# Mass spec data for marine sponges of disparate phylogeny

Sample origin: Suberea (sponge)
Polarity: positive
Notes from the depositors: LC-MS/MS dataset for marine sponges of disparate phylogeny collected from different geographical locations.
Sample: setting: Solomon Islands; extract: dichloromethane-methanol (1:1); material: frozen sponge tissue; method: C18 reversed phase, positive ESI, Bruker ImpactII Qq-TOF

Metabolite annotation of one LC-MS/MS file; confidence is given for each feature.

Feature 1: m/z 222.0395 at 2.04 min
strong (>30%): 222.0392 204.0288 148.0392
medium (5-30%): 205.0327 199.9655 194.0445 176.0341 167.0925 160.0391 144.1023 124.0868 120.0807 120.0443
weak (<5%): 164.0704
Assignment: Ion formula C10H8NO5+; adduct and structure open. Likely class: Quinolines and derivatives.
Peak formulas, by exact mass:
m/z 120.0443 C7H6NO+ (loss of C3H2O4)
m/z 148.0392 C8H6NO2+ (loss of C2H2O3)
m/z 160.0391 C9H6NO2+ (loss of CH2O3)
m/z 176.0341 C9H6NO3+ (loss of CH2O2)
m/z 194.0445 C9H8NO4+ (loss of CO)
m/z 204.0288 C10H6NO4+ (loss of H2O)
m/z 222.0392 C10H8NO5+ (precursor)

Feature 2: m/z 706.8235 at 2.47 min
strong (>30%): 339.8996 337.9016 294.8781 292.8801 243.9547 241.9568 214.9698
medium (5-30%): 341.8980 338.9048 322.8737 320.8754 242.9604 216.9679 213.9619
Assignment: Unknown.

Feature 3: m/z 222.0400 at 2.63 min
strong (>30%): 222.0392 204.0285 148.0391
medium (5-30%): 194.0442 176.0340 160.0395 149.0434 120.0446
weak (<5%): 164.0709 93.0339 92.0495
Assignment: Likely formula C10H7NO5 ([M+H]+, ion C10H8NO5+). Likely class: Quinolines and derivatives.
Peak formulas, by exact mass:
m/z 92.0495 C6H6N+ (loss of C4H2O5)
m/z 93.0339 C6H5O+ (loss of C4H3NO4)
m/z 120.0446 C7H6NO+ (loss of C3H2O4)
m/z 148.0391 C8H6NO2+ (loss of C2H2O3)
m/z 160.0395 C9H6NO2+ (loss of CH2O3)
m/z 176.0340 C9H6NO3+ (loss of CH2O2)
m/z 194.0442 C9H8NO4+ (loss of CO)
m/z 204.0285 C10H6NO4+ (loss of H2O)
m/z 222.0392 C10H8NO5+ (precursor)

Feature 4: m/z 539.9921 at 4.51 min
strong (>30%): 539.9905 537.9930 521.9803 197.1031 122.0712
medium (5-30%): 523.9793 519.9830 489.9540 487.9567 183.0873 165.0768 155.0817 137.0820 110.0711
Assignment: Precursor ion composition C17H12BrFN7O8+; no structure assigned.
Peak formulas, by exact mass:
m/z 110.0711 C5H8N3+
m/z 122.0712 C6H8N3+
m/z 165.0768 C7H9N4O+
m/z 519.9830 C17H11BrN7O8+ (loss of HF)
m/z 521.9803 C17H10BrFN7O7+ (loss of H2O)
m/z 539.9905 C17H12BrFN7O8+ (precursor)

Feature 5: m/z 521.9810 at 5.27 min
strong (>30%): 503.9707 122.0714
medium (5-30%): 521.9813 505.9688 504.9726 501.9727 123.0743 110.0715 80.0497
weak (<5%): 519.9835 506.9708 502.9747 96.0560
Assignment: The ion is best explained as C17H10BrFN7O7+.
Peak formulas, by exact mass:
m/z 501.9727 C17H9BrN7O7+ (loss of HF)
m/z 503.9707 C17H8BrFN7O6+ (loss of H2O)
m/z 521.9813 C17H10BrFN7O7+ (precursor)

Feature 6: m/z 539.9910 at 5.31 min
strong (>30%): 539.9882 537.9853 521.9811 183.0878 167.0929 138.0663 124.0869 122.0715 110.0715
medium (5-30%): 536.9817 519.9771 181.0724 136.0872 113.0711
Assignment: Precursor ion composition C17H12BrFN7O8+; no structure assigned.
Peak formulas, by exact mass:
m/z 521.9811 C17H10BrFN7O7+ (loss of H2O)

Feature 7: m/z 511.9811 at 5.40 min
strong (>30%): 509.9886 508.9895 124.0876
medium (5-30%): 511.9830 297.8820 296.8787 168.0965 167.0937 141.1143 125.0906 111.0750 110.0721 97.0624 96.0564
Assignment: Unknown.

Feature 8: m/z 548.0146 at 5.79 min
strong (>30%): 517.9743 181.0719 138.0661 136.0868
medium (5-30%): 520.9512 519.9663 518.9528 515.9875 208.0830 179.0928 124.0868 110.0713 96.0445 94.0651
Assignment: Likely formula C18H23Br2N5O5 ([M+H]+, ion C18H24Br2N5O5+).
Peak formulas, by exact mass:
m/z 94.0651 C6H8N+
m/z 96.0445 C5H6NO+
m/z 110.0713 C5H8N3+
m/z 124.0868 C6H10N3+
m/z 136.0868 C7H10N3+
m/z 138.0661 C6H8N3O+
m/z 179.0928 C8H11N4O+
m/z 181.0719 C7H9N4O2+
m/z 208.0830 C8H10N5O2+
m/z 515.9875 C17H20Br2N5O4+ (loss of CH4O)

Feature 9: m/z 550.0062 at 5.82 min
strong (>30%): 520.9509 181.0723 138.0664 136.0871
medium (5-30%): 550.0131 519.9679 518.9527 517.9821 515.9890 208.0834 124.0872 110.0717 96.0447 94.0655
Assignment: Formula C20H11BrF3N7O4 ([M+H]+), rings plus double bonds: 17. No structure assigned.
Peak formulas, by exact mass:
m/z 517.9821 C19H8BrF3N7O3+ (loss of CH4O)
m/z 550.0131 C20H12BrF3N7O4+ (precursor)

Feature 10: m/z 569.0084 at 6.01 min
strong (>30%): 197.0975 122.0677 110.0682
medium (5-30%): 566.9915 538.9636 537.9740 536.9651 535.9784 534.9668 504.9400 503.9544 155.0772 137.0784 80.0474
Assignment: Not annotated.

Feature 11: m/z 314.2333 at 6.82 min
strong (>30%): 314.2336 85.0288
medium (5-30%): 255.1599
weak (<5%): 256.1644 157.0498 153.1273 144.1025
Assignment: Fragments are those of a acylcarnitine. Mass fits CAR 10:1, C17H31NO4, as [M+H]+.
Peak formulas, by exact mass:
m/z 85.0288 C4H5O2+
m/z 144.1025 C7H14NO2+ (loss of C10H18O2)
m/z 153.1273 C10H17O+ (loss of C7H15NO3)
m/z 157.0498 C7H9O4+ (loss of C10H23N)
m/z 314.2336 C17H32NO4+ (precursor)

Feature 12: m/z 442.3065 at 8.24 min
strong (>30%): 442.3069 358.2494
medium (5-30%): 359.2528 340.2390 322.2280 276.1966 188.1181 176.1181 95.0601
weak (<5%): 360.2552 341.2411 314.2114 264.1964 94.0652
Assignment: Likely formula C26H39N3O3 ([M+H]+, ion C26H40N3O3+).
Peak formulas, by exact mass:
m/z 94.0652 C6H8N+
m/z 95.0601 C5H7N2+
m/z 176.1181 C10H14N3+
m/z 188.1181 C11H14N3+
m/z 322.2280 C21H28N3+ (loss of C5H12O3)
m/z 442.3069 C26H40N3O3+ (precursor)
